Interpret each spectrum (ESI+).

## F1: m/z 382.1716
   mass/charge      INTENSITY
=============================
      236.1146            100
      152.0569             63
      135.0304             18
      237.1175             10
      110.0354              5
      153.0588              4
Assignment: Likely formula C16H23N5O6 ([M+H]+, ion C16H24N5O6+). (p = 0.93). Eluted at 372 s.
Peaks: 110.0354: C4H4N3O+; 135.0304: C5H3N4O+; 152.0569: C5H6N5O+; 236.1146: C10H14N5O2+

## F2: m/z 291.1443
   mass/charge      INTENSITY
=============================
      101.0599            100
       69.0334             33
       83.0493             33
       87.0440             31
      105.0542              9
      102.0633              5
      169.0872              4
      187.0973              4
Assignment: Likely formula C13H22O7 ([M+H]+, ion C13H23O7+). (p = 0.99). Eluted at 576 s.
Peaks: 69.0334: C4H5O+; 83.0493: C5H7O+; 87.0440: C4H7O2+; 101.0599: C5H9O2+; 105.0542: C4H9O3+

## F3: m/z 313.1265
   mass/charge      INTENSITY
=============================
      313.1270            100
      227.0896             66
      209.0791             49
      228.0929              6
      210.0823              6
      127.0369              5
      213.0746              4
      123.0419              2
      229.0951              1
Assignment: Likely formula C13H22O7 ([M+Na]+, ion C13H22NaO7+). (p = 0.97). Eluted at 574 s.
Peaks: 127.0369: C4H8NaO3+; 209.0791: C9H14NaO4+; 227.0896: C9H16NaO5+; 313.1270: C13H22NaO7+ precursor
Ranked candidates for C13H22O7 [M+Na]+: COC(=O)CC(C)OC(=O)CC(C)OC(=O)CC(C)O: 0.13; not listed: 0.87

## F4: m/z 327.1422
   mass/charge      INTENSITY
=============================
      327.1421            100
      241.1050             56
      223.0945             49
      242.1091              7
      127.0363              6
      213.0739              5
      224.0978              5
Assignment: Likely formula C14H24O7 ([M+Na]+, ion C14H24NaO7+). (p = 0.99). Eluted at 635 s.
Peaks: 127.0363: C4H8NaO3+; 213.0739: C8H14NaO5+; 223.0945: C10H16NaO4+; 241.1050: C10H18NaO5+; 327.1421: C14H24NaO7+ precursor

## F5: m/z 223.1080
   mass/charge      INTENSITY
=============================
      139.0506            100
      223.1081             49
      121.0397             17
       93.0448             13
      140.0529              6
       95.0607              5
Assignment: Likely formula C11H14N2O3 ([M+H]+, ion C11H15N2O3+). (p = 0.99). Eluted at 315 s.
Peaks: 93.0448: C5H5N2+; 95.0607: C5H7N2+; 121.0397: C6H5N2O+; 139.0506: C6H7N2O2+; 223.1081: C11H15N2O3+ precursor

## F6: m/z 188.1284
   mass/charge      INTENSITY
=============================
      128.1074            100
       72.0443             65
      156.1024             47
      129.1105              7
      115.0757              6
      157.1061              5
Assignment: Likely formula C9H17NO3 ([M+H]+, ion C9H18NO3+). (p = 0.95). Eluted at 496 s.
Peaks: 72.0443: C3H6NO+; 115.0757: C6H11O2+; 128.1074: C7H14NO+; 156.1024: C8H14NO2+
Ranked candidates for C9H17NO3 [M+H]+: methyl 6-(dimethylamino)-6-oxohexanoate, COC(=O)CCCCC(=O)N(C)C: 0.07; 7-(dimethylamino)-7-oxoheptanoic acid, CN(C)C(=O)CCCCCC(=O)O: 0.06; methyl 5-(dimethylamino)-2-methyl-5-oxopentanoate, COC(=O)C(C)CCC(=O)N(C)C: 0.05; not listed: 0.82

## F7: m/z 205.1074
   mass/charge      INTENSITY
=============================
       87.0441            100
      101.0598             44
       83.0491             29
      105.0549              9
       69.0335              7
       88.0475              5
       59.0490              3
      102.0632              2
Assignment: Likely formula C9H16O5 ([M+H]+, ion C9H17O5+). (p = 0.98). Eluted at 469 s.
Peaks: 69.0335: C4H5O+; 83.0491: C5H7O+; 87.0441: C4H7O2+; 101.0598: C5H9O2+; 105.0549: C4H9O3+
Ranked candidates for C9H16O5 [M+H]+: 3-(3-hydroxybutanoyloxy)pentanoic acid, CCC(CC(=O)O)OC(=O)CC(C)O: 0.10; not listed: 0.90

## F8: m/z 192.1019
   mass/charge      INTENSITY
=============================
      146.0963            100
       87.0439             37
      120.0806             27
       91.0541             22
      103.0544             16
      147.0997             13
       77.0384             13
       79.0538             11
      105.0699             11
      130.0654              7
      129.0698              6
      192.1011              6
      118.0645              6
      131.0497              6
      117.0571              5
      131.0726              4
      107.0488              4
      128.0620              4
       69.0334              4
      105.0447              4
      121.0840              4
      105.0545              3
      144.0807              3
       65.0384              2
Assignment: Ion formula C11H14NO2+; adduct and structure open. (p = 1.00). Eluted at 402 s.
Peaks: 77.0384: C6H5+; 79.0538: C6H7+; 87.0439: C4H7O2+; 91.0541: C7H7+; 103.0544: C8H7+; 105.0699: C8H9+; 118.0645: C8H8N+; 120.0806: C8H10N+; 129.0698: C10H9+; 130.0654: C9H8N+; 131.0497: C9H7O+; 146.0963: C10H12N+; 192.1011: C11H14NO2+ precursor

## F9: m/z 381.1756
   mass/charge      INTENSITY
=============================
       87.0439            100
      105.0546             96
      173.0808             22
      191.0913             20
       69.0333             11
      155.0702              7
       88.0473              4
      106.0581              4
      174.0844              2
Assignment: Ion formula C16H29O10+; adduct and structure open. (p = 0.98). Eluted at 406 s.
Peaks: 69.0333: C4H5O+; 87.0439: C4H7O2+; 105.0546: C4H9O3+; 155.0702: C8H11O3+; 173.0808: C8H13O4+; 191.0913: C8H15O5+
Ranked candidates: CC(O)CC(=O)OC(C)CC(=O)O as [2M+H]+: 0.30; [(3S)-3-hydroxybutanoyl] (3S)-3-hydroxybutanoate, CC(O)CC(=O)OC(=O)CC(C)O as [2M+H]+: 0.08; CC(O)CC(=O)OCC(OC(=O)CC(C)O)C(CO)OC(=O)CC(C)O as [M+H]+: 0.06; 4-hydroxybutanoyl 3-hydroxybutanoate, CC(O)CC(=O)OC(=O)CCCO as [2M+H]+: 0.05; CC(O)CC(=O)OCC(O)C(COC(=O)CC(C)O)OC(=O)CC(C)O as [M+H]+: 0.04; not listed: 0.47

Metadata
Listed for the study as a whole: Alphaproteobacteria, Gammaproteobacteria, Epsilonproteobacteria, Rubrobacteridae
Mass spectrometer: maXis
Method: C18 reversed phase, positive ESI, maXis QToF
Material: bacterial cells
Extract: acetone extract of biomass
Project: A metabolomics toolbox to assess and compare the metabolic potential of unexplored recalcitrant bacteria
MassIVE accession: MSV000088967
